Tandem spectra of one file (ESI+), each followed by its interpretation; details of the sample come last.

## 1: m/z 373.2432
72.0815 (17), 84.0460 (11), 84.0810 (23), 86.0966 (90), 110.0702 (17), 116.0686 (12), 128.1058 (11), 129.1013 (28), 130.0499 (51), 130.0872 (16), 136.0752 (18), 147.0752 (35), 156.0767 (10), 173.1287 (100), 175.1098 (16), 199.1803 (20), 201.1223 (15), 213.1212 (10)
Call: C17H33N4O5+; most likely C17H32N4O5 as [M+H]+. No structure assigned. Estimated probability 0.94. It comes off at 210 s.
Peak assignments: 213.1212 C10H17N2O3+ (loss of C7H16N2O2); 201.1223 C9H17N2O3+ (loss of C8H16N2O2); 199.1803 C11H23N2O+ (loss of C6H10N2O4); 173.1287 C8H17N2O2+; 156.0767 C6H10N3O2+; 147.0752 C5H11N2O3+; 136.0752 C8H10NO+; 130.0499 C5H8NO3+; 129.1013 C6H13N2O+; 128.1058 C7H14NO+; 110.0702 C5H8N3+; 86.0966 C5H12N+; 84.0810 C5H10N+; 72.0815 C4H10N+

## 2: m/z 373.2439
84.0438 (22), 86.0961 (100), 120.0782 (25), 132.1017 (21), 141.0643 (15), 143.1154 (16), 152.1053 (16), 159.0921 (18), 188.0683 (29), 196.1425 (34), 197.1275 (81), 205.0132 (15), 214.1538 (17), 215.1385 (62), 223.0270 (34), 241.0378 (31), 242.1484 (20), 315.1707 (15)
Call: C17H33N4O5+; most likely C17H32N4O5 as [M+H]+. No structure assigned. Estimated probability 0.90. It comes off at 240 s.
Peak assignments: 242.1484 C11H20N3O3+ (loss of C6H13NO2); 215.1385 C10H19N2O3+ (loss of C7H14N2O2); 214.1538 C10H20N3O2+ (loss of C7H13NO3); 197.1275 C10H17N2O2+ (loss of C7H16N2O3); 196.1425 C10H18N3O+ (loss of C7H15NO4); 159.0921 C10H11N2+; 141.0643 C6H9N2O2+; 132.1017 C6H14NO2+; 86.0961 C5H12N+; 84.0438 C4H6NO+

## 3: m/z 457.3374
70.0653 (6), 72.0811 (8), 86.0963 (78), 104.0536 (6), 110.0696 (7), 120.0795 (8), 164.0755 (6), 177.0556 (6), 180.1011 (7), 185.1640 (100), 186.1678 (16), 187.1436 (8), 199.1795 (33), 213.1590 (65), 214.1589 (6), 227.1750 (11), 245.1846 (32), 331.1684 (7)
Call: C23H45N4O5+; most likely C23H44N4O5 as [M+H]+. No structure assigned. Estimated probability 0.96. It comes off at 275 s.
Peak assignments: 245.1846 C12H25N2O3+; 227.1750 C12H23N2O2+; 214.1589 C15H20N+; 213.1590 C11H21N2O2+; 199.1795 C11H23N2O+; 187.1436 C9H19N2O2+; 185.1640 C10H21N2O+; 180.1011 C10H14NO2+; 120.0795 C8H10N+; 86.0963 C5H12N+; 72.0811 C4H10N+; 70.0653 C4H8N+

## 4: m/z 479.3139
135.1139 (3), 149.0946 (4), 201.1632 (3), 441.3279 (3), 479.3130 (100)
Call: Ion formula C24H48O7P+; adduct and structure open. Possibly formed in the source. Estimated probability 0.91. It comes off at 415 s.
Peak assignments: 479.3130 C24H48O7P+ precursor; 201.1632 C15H21+; 149.0946 C10H13O+

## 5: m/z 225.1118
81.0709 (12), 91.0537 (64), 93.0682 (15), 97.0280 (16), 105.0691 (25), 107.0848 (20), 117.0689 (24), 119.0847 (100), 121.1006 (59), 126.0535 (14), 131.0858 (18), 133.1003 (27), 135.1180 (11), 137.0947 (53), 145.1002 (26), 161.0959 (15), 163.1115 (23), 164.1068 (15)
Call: Ion formula C12H17O4+; adduct and structure open. Estimated probability 1.00. It comes off at 242 s.
Peak assignments: 163.1115 C11H15O+ (loss of CH2O3); 161.0959 C11H13O+ (loss of CH2O2 + H2O); 145.1002 C11H13+ (loss of CH4O4); 137.0947 C9H13O+ (loss of C3H4O3); 133.1003 C10H13+ (loss of C2H4O4); 131.0858 C10H11+ (loss of C2H6O4); 121.1006 C9H13+ (loss of C3H4O4); 119.0847 C9H11+ (loss of C3H6O4); 117.0689 C9H9+ (loss of C3H8O4); 107.0848 C8H11+ (loss of C4H6O4); 105.0691 C8H9+ (loss of C4H8O4); 97.0280 C5H5O2+ (loss of C7H12O2); 91.0537 C7H7+ (loss of C5H10O4)

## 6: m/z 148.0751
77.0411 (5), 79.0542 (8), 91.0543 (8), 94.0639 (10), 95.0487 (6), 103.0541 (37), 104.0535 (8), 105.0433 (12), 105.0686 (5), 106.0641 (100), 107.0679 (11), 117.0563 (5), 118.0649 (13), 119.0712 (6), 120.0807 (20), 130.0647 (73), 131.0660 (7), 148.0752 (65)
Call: Ion formula C9H10NO+; adduct and structure open. Likely class: Quinolines and derivatives. Estimated probability 1.00. It comes off at 255 s.
Peak assignments: 148.0752 C9H10NO+ precursor; 130.0647 C9H8N+ (loss of H2O); 120.0807 C8H10N+ (loss of CO); 118.0649 C8H8N+ (loss of CH2O); 106.0641 C7H8N+ (loss of C2H2O); 105.0686 C8H9+ (loss of HNCO); 103.0541 C8H7+ (loss of CH3NO); 95.0487 C6H7O+ (loss of C3H3N); 94.0639 C6H8N+ (loss of C3H2O); 91.0543 C7H7+ (loss of C2H3NO); 79.0542 C6H7+ (loss of C3H3NO)

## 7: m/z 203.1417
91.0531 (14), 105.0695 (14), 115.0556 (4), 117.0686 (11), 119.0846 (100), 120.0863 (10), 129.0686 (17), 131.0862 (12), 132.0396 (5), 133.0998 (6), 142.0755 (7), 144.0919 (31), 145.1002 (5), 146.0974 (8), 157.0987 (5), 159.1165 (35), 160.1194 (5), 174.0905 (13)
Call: Ion formula C14H19O+; adduct and structure open. Estimated probability 0.99. It comes off at 252 s.
Peak assignments: 159.1165 C12H15+ (loss of C2H4O); 145.1002 C11H13+ (loss of C3H6O); 144.0919 C11H12+•; 133.0998 C10H13+ (loss of C4H6O); 129.0686 C10H9+ (loss of C4H10O); 119.0846 C9H11+ (loss of C5H8O); 117.0686 C9H9+ (loss of C5H10O); 105.0695 C8H9+ (loss of C6H10O); 91.0531 C7H7+ (loss of C7H12O)

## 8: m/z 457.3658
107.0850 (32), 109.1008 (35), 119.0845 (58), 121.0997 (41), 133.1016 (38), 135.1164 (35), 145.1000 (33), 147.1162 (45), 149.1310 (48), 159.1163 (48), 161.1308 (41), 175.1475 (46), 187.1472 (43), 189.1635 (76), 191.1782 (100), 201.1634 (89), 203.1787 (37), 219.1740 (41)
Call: C30H49O3+; most likely C30H48O3 as [M+H]+. No structure assigned. Estimated probability 0.82. It comes off at 387 s.
Peak assignments: 219.1740 C15H23O+; 203.1787 C15H23+; 201.1634 C15H21+; 191.1782 C14H23+; 189.1635 C14H21+; 187.1472 C14H19+; 175.1475 C13H19+; 161.1308 C12H17+; 159.1163 C12H15+; 149.1310 C11H17+; 147.1162 C11H15+; 145.1000 C11H13+; 135.1164 C10H15+; 133.1016 C10H13+; 121.0997 C9H13+; 119.0845 C9H11+; 109.1008 C8H13+; 107.0850 C8H11+
Possible structures for C30H48O3 [M+H]+ (probability): Ursolic acid (Malol), CC1CC(C(=O)O)C2CCC3(C)C(=CCC4C5(C)CCC(O)C(C)(C)C5CCC43C)C2C1C, p=0.07; CC1CCC2(C=O)CCC3(C)C(=CCC4C5(C)CC(O)C(O)C(C)(C)C5CCC43C)C2C1C, p=0.06; Oleanolic acid, CC1(C)CCC2(C(=O)O)CCC3(C)C(=CCC4C5(C)CCC(O)C(C)(C)C5CCC43C)C2C1, p=0.04; C=C(C)C1CCC2(C=O)C(O)CC3(C)C(CCC4C5(C)CCC(O)C(C)(C)C5CCC43C)C12, p=0.03; other, p=0.80

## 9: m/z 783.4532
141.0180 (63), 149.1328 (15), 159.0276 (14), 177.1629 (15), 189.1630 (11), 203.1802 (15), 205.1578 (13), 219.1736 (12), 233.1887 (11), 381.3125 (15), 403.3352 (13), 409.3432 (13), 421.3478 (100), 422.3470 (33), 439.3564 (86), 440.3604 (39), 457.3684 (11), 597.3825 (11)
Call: C41H67O14+; most likely C41H66O14 as [M+H]+. No structure assigned. Estimated probability 0.93. It comes off at 306 s.
Peak assignments: 597.3825 C29H57O12+ (loss of C12H10O2); 457.3684 C30H49O3+; 439.3564 C30H47O2+; 409.3432 C29H45O+; 403.3352 C30H43+; 381.3125 C27H41O+; 233.1887 C16H25O+; 219.1736 C15H23O+; 205.1578 C14H21O+; 189.1630 C14H21+; 177.1629 C13H21+; 159.0276 C6H7O5+; 149.1328 C11H17+; 141.0180 C6H5O4+

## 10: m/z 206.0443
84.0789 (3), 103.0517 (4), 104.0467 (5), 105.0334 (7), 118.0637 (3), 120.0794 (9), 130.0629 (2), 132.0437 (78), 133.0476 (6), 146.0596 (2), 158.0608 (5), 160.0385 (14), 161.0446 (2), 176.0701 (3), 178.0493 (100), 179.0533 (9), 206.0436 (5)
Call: xanthurenic acid, C10H7NO4, [M+H]+, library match (level 2). SMILES O=C(O)c1cc(=O)c2cccc(O)c2[nH]1. Compound class: Quinolines and derivatives. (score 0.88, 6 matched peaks). It comes off at 203 s.
Peak assignments: 206.0436 C10H8NO4+ precursor; 178.0493 C9H8NO3+ (loss of CO); 160.0385 C9H6NO2+ (loss of CH2O2); 132.0437 C8H6NO+ (loss of C2H2O3)

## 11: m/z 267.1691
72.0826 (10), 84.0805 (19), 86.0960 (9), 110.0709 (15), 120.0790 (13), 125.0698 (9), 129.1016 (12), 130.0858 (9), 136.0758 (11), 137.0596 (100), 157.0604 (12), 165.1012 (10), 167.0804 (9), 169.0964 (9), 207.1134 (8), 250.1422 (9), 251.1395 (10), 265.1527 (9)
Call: C14H23N2O3+; most likely C14H22N2O3 as [M+H]+. No structure assigned. Estimated probability 0.76. It comes off at 201 s.
Peak assignments: 251.1395 C13H19N2O3+ (loss of CH4); 250.1422 C14H20NO3+ (loss of NH3); 207.1134 C11H15N2O2+ (loss of C3H8O); 169.0964 C8H13N2O2+ (loss of C6H10O); 167.0804 C8H11N2O2+ (loss of C6H12O); 165.1012 C9H13N2O+ (loss of C5H10O2); 157.0604 C6H9N2O3+ (loss of C8H14); 137.0596 C8H9O2+ (loss of C6H14N2O); 136.0758 C8H10NO+ (loss of C6H13NO2); 130.0858 C6H12NO2+ (loss of C8H11NO); 129.1016 C6H13N2O+ (loss of C8H10O2); 125.0698 C6H9N2O+ (loss of C8H14O2); 86.0960 C5H12N+ (loss of C9H11NO3); 84.0805 C5H10N+ (loss of C9H13NO3)
Possible structures for C14H22N2O3 [M+H]+ (probability): 6-amino-N-[2-(3,4-dihydroxyphenyl)ethyl]hexanamide, NCCCCCC(=O)NCCc1ccc(O)c(O)c1, p=0.16; COc1cc(CCC(=O)NCCCCN)ccc1O, p=0.03; other, p=0.81

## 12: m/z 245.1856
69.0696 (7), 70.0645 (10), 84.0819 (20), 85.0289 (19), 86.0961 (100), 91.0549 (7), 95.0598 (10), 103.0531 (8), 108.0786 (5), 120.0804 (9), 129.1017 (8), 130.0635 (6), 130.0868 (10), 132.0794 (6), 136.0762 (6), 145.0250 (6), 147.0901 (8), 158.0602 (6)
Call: C12H25N2O3+; most likely C12H24N2O3 as [M+H]+. No structure assigned. Likely class: Carboxylic acids and derivatives. Estimated probability 0.91. It comes off at 214 s.
Peak assignments: 147.0901 C9H11N2+ (loss of C3H14O3); 132.0794 C9H10N+ (loss of C3H15NO3); 130.0868 C6H12NO2+ (loss of C6H13NO); 130.0635 C9H8N+ (loss of C3H17NO3); 129.1017 C6H13N2O+ (loss of C6H12O2); 120.0804 C8H10N+ (loss of C4H15NO3); 103.0531 C8H7+ (loss of C4H18N2O3); 95.0598 C5H7N2+ (loss of C7H18O3); 91.0549 C7H7+ (loss of C5H18N2O3); 86.0961 C5H12N+ (loss of C7H13NO3); 85.0289 C4H5O2+ (loss of C8H20N2O); 70.0645 C4H8N+ (loss of C8H17NO3); 69.0696 C5H9+ (loss of C7H16N2O3)
Possible structures for C12H24N2O3 [M+H]+ (probability): H-Leu-Ile-OH, CCC(C)C(NC(=O)C(N)CC(C)C)C(=O)O, p=0.07; Leucylleucine, CC(C)CC(N)C(=O)NC(CC(C)C)C(=O)O, p=0.07; other, p=0.86

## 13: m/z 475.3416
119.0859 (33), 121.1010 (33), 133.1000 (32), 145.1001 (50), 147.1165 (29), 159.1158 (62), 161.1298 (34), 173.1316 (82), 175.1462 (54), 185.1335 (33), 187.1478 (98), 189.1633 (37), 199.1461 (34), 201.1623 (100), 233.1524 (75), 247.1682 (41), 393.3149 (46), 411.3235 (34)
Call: C29H47O5+; most likely C29H46O5 as [M+H]+. No structure assigned. Likely class: Prenol lipids. Estimated probability 0.90. It comes off at 354 s.
Peak assignments: 411.3235 C28H43O2+ (loss of CH2O2 + H2O); 393.3149 C28H41O+ (loss of CH6O4); 247.1682 C16H23O2+; 233.1524 C15H21O2+; 201.1623 C15H21+; 199.1461 C15H19+; 189.1633 C14H21+; 187.1478 C14H19+; 175.1462 C13H19+; 173.1316 C13H17+; 159.1158 C12H15+; 147.1165 C11H15+; 145.1001 C11H13+; 133.1000 C10H13+; 121.1010 C9H13+; 119.0859 C9H11+

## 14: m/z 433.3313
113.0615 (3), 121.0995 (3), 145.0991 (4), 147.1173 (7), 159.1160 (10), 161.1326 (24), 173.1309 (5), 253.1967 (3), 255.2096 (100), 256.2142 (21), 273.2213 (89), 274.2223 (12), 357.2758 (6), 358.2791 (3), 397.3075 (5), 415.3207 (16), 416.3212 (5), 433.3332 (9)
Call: Ion formula C27H45O4+; adduct and structure open. Estimated probability 1.00. It comes off at 457 s.
Peak assignments: 433.3332 C27H45O4+ precursor; 415.3207 C27H43O3+ (loss of H2O); 397.3075 C27H41O2+ (loss of 2 H2O); 357.2758 C24H37O2+ (loss of C3H8O2); 273.2213 C19H29O+ (loss of C8H16O3); 255.2096 C19H27+ (loss of C8H18O4); 173.1309 C13H17+; 161.1326 C12H17+; 159.1160 C12H15+; 147.1173 C11H15+

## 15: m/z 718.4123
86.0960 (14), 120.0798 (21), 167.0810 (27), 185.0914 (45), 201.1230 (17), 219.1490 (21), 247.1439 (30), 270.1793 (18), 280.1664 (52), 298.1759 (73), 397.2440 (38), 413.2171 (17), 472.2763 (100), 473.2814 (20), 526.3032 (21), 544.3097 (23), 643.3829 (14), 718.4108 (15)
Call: C35H56N7O9+; most likely C35H55N7O9 as [M+H]+. No structure assigned. Likely class: Polypeptides. Estimated probability 0.95. It comes off at 268 s.
Peak assignments: 718.4108 C35H56N7O9+ precursor; 643.3829 C33H51N6O7+ (loss of C2H5NO2); 270.1793 C13H24N3O3+; 247.1439 C14H19N2O2+; 219.1490 C13H19N2O+; 201.1230 C9H17N2O3+; 185.0914 C8H13N2O3+; 167.0810 C8H11N2O2+; 120.0798 C8H10N+; 86.0960 C5H12N+
Possible structures for C35H55N7O9 [M+H]+ (probability): CC(C)CC(NC(=O)C(CO)NC(=O)C1CCCN1C(=O)C(Cc1ccccc1)NC(=O)C(N)C(C)C)C(=O)NC(C(=O)NCC(=O)O)C(C)C (in silico), p=0.14; other, p=0.86

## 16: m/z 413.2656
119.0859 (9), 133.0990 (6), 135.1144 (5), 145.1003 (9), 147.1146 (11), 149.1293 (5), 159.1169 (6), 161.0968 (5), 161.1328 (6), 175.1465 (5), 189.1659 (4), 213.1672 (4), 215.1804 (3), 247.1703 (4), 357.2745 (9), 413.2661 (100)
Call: C24H38NaO4+; most likely C24H38O4 as [M+Na]+. No structure assigned. Likely class: Steroids and steroid derivatives. Estimated probability 0.94. It comes off at 380 s.
Peak assignments: 413.2661 C24H38NaO4+ precursor; 357.2745 C22H38NaO2+ (loss of C2O2); 175.1465 C13H19+; 161.1328 C12H17+; 159.1169 C12H15+; 145.1003 C11H13+; 119.0859 C9H11+
Possible structures for C24H38O4 [M+Na]+ (probability): 3alpha,12beta-Dihydroxy-5beta-chol-9(11)-en-24-oic Acid, CC(CCC(=O)O)C1CCC2C3CCC4CC(O)CCC4(C)C3=CC(O)C12C, p=0.20; 3beta,6beta-Dihydroxychol-4-en-24-oic Acid, CC(CCC(=O)O)C1CCC2C3CC(O)C4=CC(O)CCC4(C)C3CCC12C, p=0.09; 3beta,19-Dihydroxychol-5-en-24-oic Acid, CC(CCC(=O)O)C1CCC2C3CC=C4CC(O)CCC4(CO)C3CCC12C, p=0.05; 3beta,7beta-Dihydroxychol-5-en-24-oic Acid, CC(CCC(=O)O)C1CCC2C3C(O)C=C4CC(O)CCC4(C)C3CCC12C, p=0.04; other, p=0.62

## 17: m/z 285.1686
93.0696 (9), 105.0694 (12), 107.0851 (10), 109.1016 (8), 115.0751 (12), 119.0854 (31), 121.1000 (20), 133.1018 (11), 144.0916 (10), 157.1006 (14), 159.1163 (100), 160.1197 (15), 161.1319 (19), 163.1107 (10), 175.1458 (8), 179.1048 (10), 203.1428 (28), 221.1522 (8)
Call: Ion formula C15H25O5+; adduct and structure open. Estimated probability 1.00. It comes off at 251 s.
Peak assignments: 221.1522 C14H21O2+ (loss of CH2O2 + H2O); 203.1428 C14H19O+ (loss of CH6O4); 179.1048 C11H15O2+ (loss of C4H10O3); 163.1107 C11H15O+ (loss of C4H10O4); 161.1319 C12H17+ (loss of C3H8O5); 159.1163 C12H15+ (loss of C3H10O5); 157.1006 C12H13+ (loss of C3H12O5); 144.0916 C11H12+•; 133.1018 C10H13+ (loss of C5H12O5); 121.1000 C9H13+ (loss of C6H12O5); 119.0854 C9H11+ (loss of C6H14O5); 115.0751 C6H11O2+ (loss of C9H14O3); 109.1016 C8H13+ (loss of C7H12O5); 107.0851 C8H11+ (loss of C7H14O5); 105.0694 C8H9+ (loss of C7H16O5); 93.0696 C7H9+ (loss of C8H16O5)

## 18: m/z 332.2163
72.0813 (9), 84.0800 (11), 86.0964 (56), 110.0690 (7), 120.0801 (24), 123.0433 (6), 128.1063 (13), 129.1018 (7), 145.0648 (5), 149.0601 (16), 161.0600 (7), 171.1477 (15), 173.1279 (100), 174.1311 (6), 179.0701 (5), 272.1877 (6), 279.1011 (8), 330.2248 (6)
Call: C15H30N3O5+; most likely C15H29N3O5 as [M+H]+. No structure assigned. Estimated probability 0.93. It comes off at 237 s.
Peak assignments: 179.0701 C10H11O3+ (loss of C5H19N3O2); 173.1279 C8H17N2O2+ (loss of C7H13NO3); 171.1477 C9H19N2O+ (loss of C6H11NO4); 161.0600 C10H9O2+ (loss of C5H21N3O3); 149.0601 C9H9O2+ (loss of C6H21N3O3); 145.0648 C10H9O+ (loss of C5H21N3O4); 129.1018 C6H13N2O+; 128.1063 C7H14NO+; 123.0433 C7H7O2+; 120.0801 C8H10N+; 86.0964 C5H12N+; 84.0800 C5H10N+; 72.0813 C4H10N+
Possible structures for C15H29N3O5 [M+H]+ (probability): Ser-Ile-Ile, CCC(C)C(NC(=O)C(NC(=O)C(N)CO)C(C)CC)C(=O)O, p=0.06; Ser-Ile-Leu, CCC(C)C(NC(=O)C(N)CO)C(=O)NC(CC(C)C)C(=O)O, p=0.04; Ser-Leu-Leu, CC(C)CC(NC(=O)C(CC(C)C)NC(=O)C(N)CO)C(=O)O, p=0.04; other, p=0.86

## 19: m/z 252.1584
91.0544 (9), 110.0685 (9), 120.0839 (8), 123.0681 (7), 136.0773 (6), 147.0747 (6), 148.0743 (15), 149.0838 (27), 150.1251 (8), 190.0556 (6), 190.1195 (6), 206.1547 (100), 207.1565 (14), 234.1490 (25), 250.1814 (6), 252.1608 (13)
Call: C14H22NO3+; most likely C14H21NO3 as [M+H]+. No structure assigned. Estimated probability 0.95. It comes off at 255 s.
Peak assignments: 252.1608 C14H22NO3+ precursor; 234.1490 C14H20NO2+ (loss of H2O); 206.1547 C13H20NO+ (loss of CH2O2); 149.0838 C9H11NO+•; 148.0743 C9H10NO+ (loss of C5H12O2); 91.0544 C7H7+ (loss of C7H15NO3)

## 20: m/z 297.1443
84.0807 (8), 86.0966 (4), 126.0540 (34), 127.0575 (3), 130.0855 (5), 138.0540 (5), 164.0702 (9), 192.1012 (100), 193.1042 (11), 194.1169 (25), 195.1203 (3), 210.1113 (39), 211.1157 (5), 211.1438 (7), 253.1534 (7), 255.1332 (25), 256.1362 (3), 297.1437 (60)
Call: C14H21N2O5+; most likely C14H20N2O5 as [M+H]+. No structure assigned. Likely class: Carboxylic acids and derivatives. Estimated probability 0.96. It comes off at 194 s.
Peak assignments: 297.1437 C14H21N2O5+ precursor; 255.1332 C12H19N2O4+ (loss of C2H2O); 253.1534 C13H21N2O3+ (loss of CO2); 211.1438 C11H19N2O2+ (loss of C3H2O3); 210.1113 C11H16NO3+ (loss of C3H5NO2); 194.1169 C11H16NO2+ (loss of C3H5NO3); 192.1012 C11H14NO2+ (loss of C3H7NO3); 164.0702 C9H10NO2+ (loss of C5H11NO3); 138.0540 C7H8NO2+ (loss of C7H13NO3); 130.0855 C6H12NO2+ (loss of C8H9NO3); 126.0540 C6H8NO2+ (loss of C8H13NO3); 86.0966 C5H12N+; 84.0807 C5H10N+
Possible structures for C14H20N2O5 [M+H]+ (probability): CC(=O)NC(CCCCn1cc(O)c(=O)cc1C)C(=O)O (in silico), p=0.07; CC(=O)NC(CCCCn1ccc(=O)c(O)c1C)C(=O)O (in silico), p=0.05; CC(=O)NC(CCCCNCC(=O)c1ccco1)C(=O)O (in silico), p=0.04; other, p=0.84

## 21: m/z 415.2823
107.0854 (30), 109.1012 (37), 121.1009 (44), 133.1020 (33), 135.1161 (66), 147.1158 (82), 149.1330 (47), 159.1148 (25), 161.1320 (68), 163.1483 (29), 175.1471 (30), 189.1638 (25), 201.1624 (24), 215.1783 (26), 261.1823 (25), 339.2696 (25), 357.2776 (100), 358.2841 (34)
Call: Ion formula C24H40NaO4+; adduct and structure open. Likely class: Steroids and steroid derivatives. Estimated probability 1.00. It comes off at 368 s.
Peak assignments: 215.1783 C16H23+; 201.1624 C15H21+; 189.1638 C14H21+; 175.1471 C13H19+; 163.1483 C12H19+; 161.1320 C12H17+; 149.1330 C11H17+; 147.1158 C11H15+; 135.1161 C10H15+; 121.1009 C9H13+; 109.1012 C8H13+; 107.0854 C8H11+

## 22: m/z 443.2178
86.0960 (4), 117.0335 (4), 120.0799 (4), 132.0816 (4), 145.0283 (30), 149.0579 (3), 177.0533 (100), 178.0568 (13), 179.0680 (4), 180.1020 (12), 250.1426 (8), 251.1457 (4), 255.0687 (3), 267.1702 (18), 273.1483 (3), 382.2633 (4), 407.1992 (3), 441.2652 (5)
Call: Ion formula C24H31N2O6+; adduct and structure open. Likely class: Cinnamic acids and derivatives. Estimated probability 0.95. It comes off at 282 s.
Peak assignments: 267.1702 C14H23N2O3+ (loss of C10H8O3); 250.1426 C14H20NO3+ (loss of C10H11NO3); 180.1020 C10H14NO2+; 177.0533 C10H9O3+; 145.0283 C9H5O2+; 120.0799 C8H10N+; 86.0960 C5H12N+

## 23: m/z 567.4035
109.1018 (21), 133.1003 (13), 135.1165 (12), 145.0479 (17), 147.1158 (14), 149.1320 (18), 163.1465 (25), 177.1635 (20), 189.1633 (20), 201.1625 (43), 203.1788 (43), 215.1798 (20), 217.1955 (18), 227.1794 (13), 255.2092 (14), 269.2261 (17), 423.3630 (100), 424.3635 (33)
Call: Ion formula C36H55O5+; adduct and structure open. Likely class: Prenol lipids. Estimated probability 1.00. It comes off at 495 s.
Peak assignments: 423.3630 C30H47O+ (loss of C6H8O4); 269.2261 C20H29+; 255.2092 C19H27+; 227.1794 C17H23+; 217.1955 C16H25+; 215.1798 C16H23+; 203.1788 C15H23+; 201.1625 C15H21+; 189.1633 C14H21+; 177.1635 C13H21+; 163.1465 C12H19+; 149.1320 C11H17+; 147.1158 C11H15+; 145.0479 C6H9O4+; 135.1165 C10H15+; 133.1003 C10H13+; 109.1018 C8H13+

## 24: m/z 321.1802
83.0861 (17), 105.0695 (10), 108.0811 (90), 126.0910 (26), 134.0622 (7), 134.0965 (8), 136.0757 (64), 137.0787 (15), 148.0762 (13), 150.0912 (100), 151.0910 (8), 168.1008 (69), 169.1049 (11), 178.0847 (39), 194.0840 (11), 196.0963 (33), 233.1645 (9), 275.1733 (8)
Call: C17H25N2O4+; most likely C17H24N2O4 as [M+H]+. No structure assigned. Estimated probability 0.89. It comes off at 285 s.
Peak assignments: 275.1733 C16H23N2O2+ (loss of CH2O2); 233.1645 C14H21N2O+ (loss of C3H4O3); 196.0963 C10H14NO3+ (loss of C7H11NO); 178.0847 C10H12NO2+ (loss of C7H13NO2); 168.1008 C9H14NO2+ (loss of C8H11NO2); 150.0912 C9H12NO+ (loss of C8H13NO3); 148.0762 C9H10NO+ (loss of C8H15NO3); 136.0757 C8H10NO+ (loss of C9H15NO3); 134.0965 C9H12N+ (loss of C8H13NO4); 126.0910 C7H12NO+ (loss of C10H13NO3); 108.0811 C7H10N+; 105.0695 C8H9+; 83.0861 C6H11+

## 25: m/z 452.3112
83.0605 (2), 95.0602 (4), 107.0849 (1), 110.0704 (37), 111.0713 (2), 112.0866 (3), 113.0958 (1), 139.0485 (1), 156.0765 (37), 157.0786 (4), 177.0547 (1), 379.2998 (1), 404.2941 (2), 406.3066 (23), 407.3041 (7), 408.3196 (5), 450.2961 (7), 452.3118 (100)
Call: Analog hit: *NC(Cc1ncc[nH]1)C(=O)O with * = one 18:2 acyl chain | [M+H]+ | delta +34.0055 | +H2O2. Formula C24H41N3O5, [M+H]+. The link is tentative. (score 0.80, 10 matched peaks). It comes off at 300 s.
Peak assignments: 452.3118 C24H42N3O5+ precursor; 406.3066 C23H40N3O3+ (loss of CH2O2); 156.0765 C6H10N3O2+; 112.0866 C5H10N3+; 110.0704 C5H8N3+; 95.0602 C5H7N2+; 83.0605 C4H7N2+

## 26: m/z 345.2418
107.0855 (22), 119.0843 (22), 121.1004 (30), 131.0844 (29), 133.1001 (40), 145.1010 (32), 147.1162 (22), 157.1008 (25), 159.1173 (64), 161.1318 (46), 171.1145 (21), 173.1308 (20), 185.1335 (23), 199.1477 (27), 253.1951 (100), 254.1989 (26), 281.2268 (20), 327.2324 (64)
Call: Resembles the [M+H-H2O]+ spectrum of a known compound (COC(=O)C1(C)CCCC2(C)C3CCC4CC3(CCC12)CC4C(=O)O, m/z 331.2268); the precursor differs by +CH2. That gives C22H33O3+. The formula is firmer than the structure. It comes off at 303 s.
Peak assignments: 327.2324 C22H31O2+ (loss of H2O); 253.1951 C19H25+ (loss of C3H8O3); 173.1308 C13H17+ (loss of C9H16O3); 161.1318 C12H17+ (loss of C10H16O3); 159.1173 C12H15+ (loss of C10H18O3); 157.1008 C12H13+ (loss of C10H20O3); 147.1162 C11H15+ (loss of C11H18O3); 145.1010 C11H13+; 133.1001 C10H13+; 131.0844 C10H11+; 121.1004 C9H13+; 119.0843 C9H11+; 107.0855 C8H11+

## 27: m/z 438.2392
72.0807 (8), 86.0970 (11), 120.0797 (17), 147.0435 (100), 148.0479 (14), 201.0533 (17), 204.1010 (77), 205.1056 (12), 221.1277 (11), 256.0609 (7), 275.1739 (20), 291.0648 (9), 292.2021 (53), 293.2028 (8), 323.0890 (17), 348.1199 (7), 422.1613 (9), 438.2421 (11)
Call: Formula C25H31N3O4, ion [M+H]+. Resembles Dicoumaroyl Spermidine (O=C(C=Cc1ccc(O)cc1)NCCCCNCCCNC(=O)C=Cc1ccc(O)cc1) but not peak for peak; possibly an isomer. Class: Benzenoids > Benzene and substituted derivatives. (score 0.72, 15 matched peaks). It comes off at 249 s.
Peak assignments: 438.2421 C25H32N3O4+ precursor; 275.1739 C16H23N2O2+ (loss of C9H9NO2); 221.1277 C12H17N2O2+; 204.1010 C12H14NO2+; 147.0435 C9H7O2+; 72.0807 C4H10N+

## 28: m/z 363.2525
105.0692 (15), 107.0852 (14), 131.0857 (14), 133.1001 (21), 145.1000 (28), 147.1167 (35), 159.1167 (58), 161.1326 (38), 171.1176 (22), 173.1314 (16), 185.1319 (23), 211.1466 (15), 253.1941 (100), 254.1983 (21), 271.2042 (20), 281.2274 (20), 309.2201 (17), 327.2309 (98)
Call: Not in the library, but it fragments like a known compound (CC(C=CC(=O)O)C1CCC2C3C(O)CC4CC(O)CCC4(C)C3CCC12C) offset by -28.0313 = -C2H4. So [M+H]+ of C22H34O4. The link is tentative. It comes off at 303 s.
Peak assignments: 327.2309 C22H31O2+ (loss of 2 H2O); 309.2201 C22H29O+ (loss of 3 H2O); 253.1941 C19H25+ (loss of C3H10O4); 185.1319 C14H17+ (loss of C8H18O4); 173.1314 C13H17+ (loss of C9H18O4); 161.1326 C12H17+; 159.1167 C12H15+; 147.1167 C11H15+; 145.1000 C11H13+; 133.1001 C10H13+; 131.0857 C10H11+; 107.0852 C8H11+; 105.0692 C8H9+

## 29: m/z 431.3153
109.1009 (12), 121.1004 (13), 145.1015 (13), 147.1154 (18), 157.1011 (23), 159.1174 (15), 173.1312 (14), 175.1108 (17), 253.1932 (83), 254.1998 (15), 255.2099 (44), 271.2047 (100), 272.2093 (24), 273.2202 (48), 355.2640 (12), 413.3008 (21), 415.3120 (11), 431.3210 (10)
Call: Ion formula C27H43O4+; adduct and structure open. Likely class: Steroids and steroid derivatives. Estimated probability 1.00. It comes off at 437 s.
Peak assignments: 413.3008 C27H41O3+ (loss of H2O); 355.2640 C24H35O2+ (loss of C3H8O2); 273.2202 C19H29O+ (loss of C8H14O3); 271.2047 C19H27O+ (loss of C8H16O3); 255.2099 C19H27+ (loss of C8H16O4); 253.1932 C19H25+ (loss of C8H18O4); 175.1108 C12H15O+; 173.1312 C13H17+; 159.1174 C12H15+; 157.1011 C12H13+; 147.1154 C11H15+; 145.1015 C11H13+; 121.1004 C9H13+; 109.1009 C8H13+

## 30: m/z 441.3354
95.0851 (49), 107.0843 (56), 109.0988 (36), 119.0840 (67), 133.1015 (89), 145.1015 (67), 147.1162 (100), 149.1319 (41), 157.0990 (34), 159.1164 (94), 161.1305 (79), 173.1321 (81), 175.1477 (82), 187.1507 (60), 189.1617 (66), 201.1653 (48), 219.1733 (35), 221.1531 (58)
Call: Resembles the [M+H]+ spectrum of 3-Hydroxy-11-ursen-28,13-olide (CC1CCC23CCC4(C)C5(C)CCC6C(C)(C)C(O)CCC6(C)C5C=CC4(OC2=O)C3C1C, m/z 455.3520); the precursor differs by -CH2. So [M+H]+ of C29H44O3. Treat the relationship as a lead only. It comes off at 375 s.
Peak assignments: 189.1617 C14H21+; 175.1477 C13H19+; 173.1321 C13H17+; 159.1164 C12H15+; 149.1319 C11H17+; 147.1162 C11H15+; 145.1015 C11H13+; 133.1015 C10H13+; 119.0840 C9H11+; 107.0843 C8H11+; 95.0851 C7H11+

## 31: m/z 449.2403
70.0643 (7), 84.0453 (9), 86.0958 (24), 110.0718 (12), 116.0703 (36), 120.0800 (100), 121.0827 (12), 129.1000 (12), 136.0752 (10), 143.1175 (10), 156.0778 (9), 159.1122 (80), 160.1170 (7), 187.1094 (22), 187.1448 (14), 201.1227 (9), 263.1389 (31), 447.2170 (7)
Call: C22H33N4O6+; most likely C22H32N4O6 as [M+H]+. No structure assigned. Estimated probability 0.90. It comes off at 248 s.
Peak assignments: 263.1389 C14H19N2O3+ (loss of C8H14N2O3); 201.1227 C9H17N2O3+; 187.1094 C11H13N3+•; 159.1122 C7H15N2O2+; 143.1175 C7H15N2O+; 136.0752 C8H10NO+; 120.0800 C8H10N+; 116.0703 C5H10NO2+; 86.0958 C5H12N+; 70.0643 C4H8N+
Possible structures for C22H32N4O6 [M+H]+ (probability): CC(C)C(NC(=O)C(N)CO)C(=O)NC(Cc1ccccc1)C(=O)N1CCCC1C(=O)O (in silico), p=0.19; other, p=0.81

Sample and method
Species: Rattus norvegicus
Acquired on: impact
Preparation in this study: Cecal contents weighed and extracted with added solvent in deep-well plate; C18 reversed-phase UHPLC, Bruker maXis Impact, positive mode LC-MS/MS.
Material: cecal content
Method: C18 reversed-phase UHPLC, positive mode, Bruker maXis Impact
Keywords: GNPS, Metabolomics
MassIVE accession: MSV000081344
